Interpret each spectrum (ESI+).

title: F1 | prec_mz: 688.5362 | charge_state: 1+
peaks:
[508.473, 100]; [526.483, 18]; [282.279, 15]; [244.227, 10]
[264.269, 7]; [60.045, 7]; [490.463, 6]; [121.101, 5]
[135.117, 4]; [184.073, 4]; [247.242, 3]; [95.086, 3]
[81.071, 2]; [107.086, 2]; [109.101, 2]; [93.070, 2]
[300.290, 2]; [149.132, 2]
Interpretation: Peaks explained: 526.483 C32H64NO4+, 508.473 C32H62NO3+, 282.279 C18H36NO+, 264.269 C18H34N+, 244.227 C14H30NO2+, 60.045 C2H6NO+. Ion formula C38H74NO9+; adduct and structure open. Class: Sphingolipids. (p = 0.99). It comes off at 7.6 min.

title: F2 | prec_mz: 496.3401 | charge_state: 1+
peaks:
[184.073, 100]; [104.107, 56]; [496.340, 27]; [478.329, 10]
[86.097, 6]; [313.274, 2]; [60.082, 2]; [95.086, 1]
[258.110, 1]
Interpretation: Fragments: 478.329 C24H49NO6P+, 184.073 C5H15NO4P+, 104.107 C5H14NO+, 86.097 C5H12N+. lysophosphatidylcholine; LPC 16:0; C24H50NO7P; [M+H]+. It comes off at 7.4 min.

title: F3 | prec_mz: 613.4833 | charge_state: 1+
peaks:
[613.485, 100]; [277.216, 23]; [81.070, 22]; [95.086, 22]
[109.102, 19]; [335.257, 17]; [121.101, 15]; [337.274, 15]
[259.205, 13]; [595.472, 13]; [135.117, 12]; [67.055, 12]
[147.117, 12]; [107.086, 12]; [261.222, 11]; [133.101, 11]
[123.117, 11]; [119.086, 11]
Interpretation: Peaks explained: 277.216 C18H29O2+, 109.102 C8H13+, 95.086 C7H11+, 81.070 C6H9+. Ion C39H65O5+, likely [M+H]+ of C39H64O5; structure open. (p = 0.97). It comes off at 7.6 min.

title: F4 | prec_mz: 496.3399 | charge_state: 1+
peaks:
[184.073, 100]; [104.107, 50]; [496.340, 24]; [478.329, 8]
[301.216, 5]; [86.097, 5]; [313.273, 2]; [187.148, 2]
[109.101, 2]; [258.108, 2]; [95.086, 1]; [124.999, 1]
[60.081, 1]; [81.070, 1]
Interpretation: Assigned ions: 478.329 C24H49NO6P+, 184.073 C5H15NO4P+, 104.107 C5H14NO+. Level 3: LPC 16:0 | C24H50NO7P | [M+H]+. It comes off at 7.3 min.

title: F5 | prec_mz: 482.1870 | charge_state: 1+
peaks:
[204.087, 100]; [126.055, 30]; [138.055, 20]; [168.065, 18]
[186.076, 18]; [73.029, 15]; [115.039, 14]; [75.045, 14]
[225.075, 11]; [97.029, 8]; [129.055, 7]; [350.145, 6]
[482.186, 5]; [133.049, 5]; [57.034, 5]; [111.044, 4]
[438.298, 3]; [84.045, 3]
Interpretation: Main product ions: 204.087 C8H14NO5+, 138.055 C7H8NO2+, 126.055 C6H8NO2+. Ion formula C19H32NO13+; adduct and structure open. Class: Organooxygen compounds. (p = 1.00). It comes off at 7.4 min.

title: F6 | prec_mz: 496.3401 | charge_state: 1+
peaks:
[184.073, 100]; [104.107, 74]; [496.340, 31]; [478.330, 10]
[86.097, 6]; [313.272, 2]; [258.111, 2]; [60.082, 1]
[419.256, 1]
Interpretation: Peaks explained: 478.330 C24H49NO6P+, 184.073 C5H15NO4P+, 104.107 C5H14NO+, 86.097 C5H12N+. LPC 16:0, C24H50NO7P, [M+H]+; lysophosphatidylcholine by its class-specific fragments. Branching and the place of the chain on the backbone are not determined. It comes off at 7.5 min.

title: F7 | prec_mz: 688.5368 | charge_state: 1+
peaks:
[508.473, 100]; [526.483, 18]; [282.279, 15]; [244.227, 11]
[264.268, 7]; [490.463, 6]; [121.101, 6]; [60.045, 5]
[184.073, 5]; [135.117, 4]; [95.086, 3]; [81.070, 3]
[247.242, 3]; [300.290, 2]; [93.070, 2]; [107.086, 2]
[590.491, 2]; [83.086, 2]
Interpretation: Peaks explained: 526.483 C32H64NO4+, 508.473 C32H62NO3+. Ion formula C38H74NO9+; adduct and structure open. Class: Sphingolipids. (p = 0.99). It comes off at 7.5 min.

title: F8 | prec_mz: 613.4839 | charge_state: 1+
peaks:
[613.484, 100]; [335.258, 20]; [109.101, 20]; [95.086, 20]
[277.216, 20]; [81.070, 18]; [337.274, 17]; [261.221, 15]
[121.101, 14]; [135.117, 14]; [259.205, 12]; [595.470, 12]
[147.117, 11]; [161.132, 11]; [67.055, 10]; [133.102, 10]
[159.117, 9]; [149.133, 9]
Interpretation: Main product ions: 335.258 C21H35O3+, 109.101 C8H13+, 95.086 C7H11+. Ion C39H65O5+, likely [M+H]+ of C39H64O5; structure open. Class: Glycerolipids. (p = 0.96). It comes off at 7.5 min.

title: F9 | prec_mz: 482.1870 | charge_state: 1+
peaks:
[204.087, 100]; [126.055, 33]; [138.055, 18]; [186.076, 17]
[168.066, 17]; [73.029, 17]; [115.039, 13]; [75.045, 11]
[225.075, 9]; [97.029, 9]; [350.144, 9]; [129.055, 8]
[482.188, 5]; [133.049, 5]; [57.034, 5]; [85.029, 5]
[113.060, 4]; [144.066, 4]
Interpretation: Main product ions: 204.087 C8H14NO5+, 138.055 C7H8NO2+, 126.055 C6H8NO2+. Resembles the [M+H-H2O]+ spectrum of Glycan Le-A Trisaccharide (CC(=O)NC1C(O)OC(CO)C(OC2OC(C)C(O)C(O)C2O)C1OC1OC(CO)C(O)C(O)C1O, m/z 512.1974); the precursor differs by -CH2O. That gives C19H32NO13+. The formula is firmer than the structure. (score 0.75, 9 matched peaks). It comes off at 7.4 min.

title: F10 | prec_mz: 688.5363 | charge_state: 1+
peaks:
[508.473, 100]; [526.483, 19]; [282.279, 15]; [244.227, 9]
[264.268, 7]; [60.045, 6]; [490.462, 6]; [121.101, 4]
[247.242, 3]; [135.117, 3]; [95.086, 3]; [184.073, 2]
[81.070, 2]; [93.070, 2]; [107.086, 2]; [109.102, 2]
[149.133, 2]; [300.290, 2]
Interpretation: Main product ions: 526.483 C32H64NO4+, 508.473 C32H62NO3+, 282.279 C18H36NO+. Ion formula C38H74NO9+; adduct and structure open. Class: Sphingolipids. (p = 0.99). It comes off at 7.6 min.

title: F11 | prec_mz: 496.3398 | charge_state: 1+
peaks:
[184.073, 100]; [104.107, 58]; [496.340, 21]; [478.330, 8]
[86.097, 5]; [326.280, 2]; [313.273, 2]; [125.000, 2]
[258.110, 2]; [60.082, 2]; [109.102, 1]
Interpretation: Main product ions: 184.073 C5H15NO4P+, 104.107 C5H14NO+. Level 3: LPC 16:0 | C24H50NO7P | [M+H]+. The spectrum gives chain length, not branching or attachment site. It comes off at 7.4 min.

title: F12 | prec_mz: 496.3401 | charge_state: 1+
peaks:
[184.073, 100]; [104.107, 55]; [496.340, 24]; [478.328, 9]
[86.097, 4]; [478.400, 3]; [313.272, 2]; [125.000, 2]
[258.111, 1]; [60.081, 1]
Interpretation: Assigned ions: 184.073 C5H15NO4P+, 104.107 C5H14NO+. LPC 16:0, C24H50NO7P, [M+H]+; lysophosphatidylcholine by its class-specific fragments. It comes off at 7.4 min.

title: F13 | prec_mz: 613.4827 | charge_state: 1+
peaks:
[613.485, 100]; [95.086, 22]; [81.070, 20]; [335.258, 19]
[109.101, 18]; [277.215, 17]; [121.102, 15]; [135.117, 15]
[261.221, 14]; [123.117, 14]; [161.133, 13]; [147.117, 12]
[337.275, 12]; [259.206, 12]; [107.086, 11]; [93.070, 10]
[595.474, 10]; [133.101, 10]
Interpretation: Fragments: 335.258 C21H35O3+, 261.221 C18H29O+, 135.117 C10H15+, 109.101 C8H13+, 95.086 C7H11+, 81.070 C6H9+. Ion C39H65O5+, likely [M+H]+ of C39H64O5; structure open. Class: Glycerolipids. (p = 0.96). It comes off at 7.5 min.

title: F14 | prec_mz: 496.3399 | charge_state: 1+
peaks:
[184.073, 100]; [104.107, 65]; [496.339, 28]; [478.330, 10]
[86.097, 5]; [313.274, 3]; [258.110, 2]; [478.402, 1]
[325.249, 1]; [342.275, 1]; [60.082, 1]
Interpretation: Assigned ions: 184.073 C5H15NO4P+, 104.107 C5H14NO+. Lipid: LPC 16:0 (C24H50NO7P, [M+H]+). It comes off at 7.5 min.

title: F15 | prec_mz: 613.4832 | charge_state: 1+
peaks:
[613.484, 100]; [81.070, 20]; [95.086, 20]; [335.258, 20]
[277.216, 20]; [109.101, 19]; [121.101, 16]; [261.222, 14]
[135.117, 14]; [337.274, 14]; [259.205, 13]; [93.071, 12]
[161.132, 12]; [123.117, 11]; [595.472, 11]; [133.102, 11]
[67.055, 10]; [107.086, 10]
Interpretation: Ion C39H65O5+, likely [M+H]+ of C39H64O5; structure open. Class: Glycerolipids. (p = 0.96). It comes off at 7.5 min.

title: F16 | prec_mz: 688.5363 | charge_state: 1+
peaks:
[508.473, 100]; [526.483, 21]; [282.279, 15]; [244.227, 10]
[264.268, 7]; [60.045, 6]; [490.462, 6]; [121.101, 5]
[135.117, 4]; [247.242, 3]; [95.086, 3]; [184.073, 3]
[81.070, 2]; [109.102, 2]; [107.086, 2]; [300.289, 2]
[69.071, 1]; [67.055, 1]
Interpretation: Ion formula C38H74NO9+; adduct and structure open. Class: Sphingolipids. (p = 0.99). It comes off at 7.6 min.

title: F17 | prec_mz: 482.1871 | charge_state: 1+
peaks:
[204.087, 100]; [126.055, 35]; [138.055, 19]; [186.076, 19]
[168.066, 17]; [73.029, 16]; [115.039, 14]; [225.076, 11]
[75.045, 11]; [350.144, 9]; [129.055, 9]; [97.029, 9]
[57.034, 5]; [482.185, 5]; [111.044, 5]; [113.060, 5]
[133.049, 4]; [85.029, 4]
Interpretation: Assigned ions: 204.087 C8H14NO5+, 186.076 C8H12NO4+, 168.066 C8H10NO3+, 138.055 C7H8NO2+, 126.055 C6H8NO2+, 73.029 C3H5O2+. Ion formula C19H32NO13+; adduct and structure open. Class: Organooxygen compounds. (p = 1.00). It comes off at 7.3 min.

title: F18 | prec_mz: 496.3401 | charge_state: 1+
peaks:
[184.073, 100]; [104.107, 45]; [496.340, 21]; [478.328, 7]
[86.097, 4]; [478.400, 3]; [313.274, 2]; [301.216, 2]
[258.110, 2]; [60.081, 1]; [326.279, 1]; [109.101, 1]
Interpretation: Peaks explained: 478.328 C24H49NO6P+, 184.073 C5H15NO4P+, 104.107 C5H14NO+, 86.097 C5H12N+. Level 3: LPC 16:0 | C24H50NO7P | [M+H]+. It comes off at 7.4 min.

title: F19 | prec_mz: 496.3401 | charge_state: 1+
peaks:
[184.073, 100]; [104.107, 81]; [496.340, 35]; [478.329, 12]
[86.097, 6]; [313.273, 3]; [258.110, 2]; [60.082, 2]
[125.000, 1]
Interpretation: Fragment formulas: 478.329 C24H49NO6P+, 184.073 C5H15NO4P+, 104.107 C5H14NO+, 86.097 C5H12N+. [M+H]+ of LPC 16:0, C24H50NO7P (rule-based lipid annotation). It comes off at 7.6 min.

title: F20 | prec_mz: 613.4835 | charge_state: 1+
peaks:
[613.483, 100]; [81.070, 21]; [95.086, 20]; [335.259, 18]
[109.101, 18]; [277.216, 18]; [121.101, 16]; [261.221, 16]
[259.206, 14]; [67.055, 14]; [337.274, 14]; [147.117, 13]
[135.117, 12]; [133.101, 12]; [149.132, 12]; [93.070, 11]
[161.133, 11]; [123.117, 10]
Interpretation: Fragment formulas: 335.259 C21H35O3+, 277.216 C18H29O2+, 261.221 C18H29O+, 109.101 C8H13+, 95.086 C7H11+, 81.070 C6H9+. Ion C39H65O5+, likely [M+H]+ of C39H64O5; structure open. Class: Glycerolipids. (p = 0.96). It comes off at 7.6 min.

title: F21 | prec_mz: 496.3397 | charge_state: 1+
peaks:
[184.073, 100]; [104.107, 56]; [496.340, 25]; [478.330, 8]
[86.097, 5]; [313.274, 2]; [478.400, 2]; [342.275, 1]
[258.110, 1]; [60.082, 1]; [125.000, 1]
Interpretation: Fragment formulas: 478.330 C24H49NO6P+, 184.073 C5H15NO4P+, 104.107 C5H14NO+, 86.097 C5H12N+. LPC 16:0, C24H50NO7P, [M+H]+; lysophosphatidylcholine by its class-specific fragments. It comes off at 7.5 min.

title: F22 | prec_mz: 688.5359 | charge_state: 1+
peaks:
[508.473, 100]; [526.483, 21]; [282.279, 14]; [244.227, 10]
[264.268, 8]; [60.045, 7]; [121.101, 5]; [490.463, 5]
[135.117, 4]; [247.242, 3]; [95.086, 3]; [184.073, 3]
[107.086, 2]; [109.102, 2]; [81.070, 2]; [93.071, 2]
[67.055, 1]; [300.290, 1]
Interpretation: Ion formula C38H74NO9+; adduct and structure open. (p = 0.99). It comes off at 7.6 min.

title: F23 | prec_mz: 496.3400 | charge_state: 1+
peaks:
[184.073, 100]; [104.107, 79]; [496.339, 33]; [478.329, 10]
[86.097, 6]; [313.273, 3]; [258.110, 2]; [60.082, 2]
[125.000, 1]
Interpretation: [M+H]+ of LPC 16:0, C24H50NO7P (rule-based lipid annotation). The spectrum gives chain length, not branching or attachment site. It comes off at 7.6 min.

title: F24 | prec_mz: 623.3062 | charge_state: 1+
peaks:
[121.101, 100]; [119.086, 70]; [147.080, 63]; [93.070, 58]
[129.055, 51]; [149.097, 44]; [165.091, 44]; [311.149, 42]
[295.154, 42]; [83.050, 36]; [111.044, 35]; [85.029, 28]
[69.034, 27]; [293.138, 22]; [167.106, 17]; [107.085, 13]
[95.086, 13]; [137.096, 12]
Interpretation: Assigned ions: 165.091 C10H13O2+, 149.097 C10H13O+, 147.080 C10H11O+, 129.055 C6H9O3+, 119.086 C9H11+, 93.070 C7H9+. Ion formula C32H47O12+; adduct and structure open. (p = 0.94). It comes off at 7.4 min.

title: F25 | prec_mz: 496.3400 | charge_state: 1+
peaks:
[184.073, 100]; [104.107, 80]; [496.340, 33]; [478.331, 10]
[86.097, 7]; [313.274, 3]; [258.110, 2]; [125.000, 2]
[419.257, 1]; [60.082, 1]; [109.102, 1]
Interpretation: Main product ions: 478.331 C24H49NO6P+, 184.073 C5H15NO4P+, 104.107 C5H14NO+, 86.097 C5H12N+. LPC 16:0, C24H50NO7P, [M+H]+; lysophosphatidylcholine by its class-specific fragments. The spectrum gives chain length, not branching or attachment site. It comes off at 7.5 min.

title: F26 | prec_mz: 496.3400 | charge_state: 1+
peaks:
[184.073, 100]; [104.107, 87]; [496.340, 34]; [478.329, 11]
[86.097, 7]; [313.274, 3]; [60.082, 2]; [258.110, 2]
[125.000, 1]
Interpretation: Level 3: LPC 16:0 | C24H50NO7P | [M+H]+. It comes off at 7.6 min.

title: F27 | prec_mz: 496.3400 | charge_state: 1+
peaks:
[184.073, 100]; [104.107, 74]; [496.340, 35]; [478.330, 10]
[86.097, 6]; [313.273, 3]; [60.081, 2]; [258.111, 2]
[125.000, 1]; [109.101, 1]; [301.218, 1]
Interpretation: Fragments: 478.330 C24H49NO6P+, 184.073 C5H15NO4P+, 104.107 C5H14NO+. Fragments are those of a lysophosphatidylcholine. Mass fits LPC 16:0, C24H50NO7P, as [M+H]+. The spectrum gives chain length, not branching or attachment site. It comes off at 7.5 min.

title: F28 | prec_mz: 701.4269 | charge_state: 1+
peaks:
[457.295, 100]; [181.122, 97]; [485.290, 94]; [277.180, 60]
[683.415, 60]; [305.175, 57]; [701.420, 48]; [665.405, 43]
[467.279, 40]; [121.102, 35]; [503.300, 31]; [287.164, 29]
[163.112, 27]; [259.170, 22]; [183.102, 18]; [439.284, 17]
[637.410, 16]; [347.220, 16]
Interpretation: Fragment formulas: 485.290 C29H41O6+, 457.295 C28H41O5+, 277.180 C17H25O3+, 181.122 C11H17O2+. Ion formula C40H61O10+; adduct and structure open. (p = 0.96). It comes off at 7.6 min.

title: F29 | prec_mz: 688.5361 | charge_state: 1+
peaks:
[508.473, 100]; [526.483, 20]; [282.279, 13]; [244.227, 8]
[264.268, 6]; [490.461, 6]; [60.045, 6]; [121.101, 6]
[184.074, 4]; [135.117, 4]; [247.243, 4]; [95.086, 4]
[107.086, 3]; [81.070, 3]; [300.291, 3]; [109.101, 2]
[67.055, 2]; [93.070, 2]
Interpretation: Fragment formulas: 526.483 C32H64NO4+, 508.473 C32H62NO3+, 490.461 C32H60NO2+, 282.279 C18H36NO+, 264.268 C18H34N+, 244.227 C14H30NO2+. Ion formula C38H74NO9+; adduct and structure open. Class: Sphingolipids. (p = 0.99). It comes off at 7.5 min.

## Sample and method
Source: Acacia paradoxa
Acquired on: Orbitrap Fusion
Run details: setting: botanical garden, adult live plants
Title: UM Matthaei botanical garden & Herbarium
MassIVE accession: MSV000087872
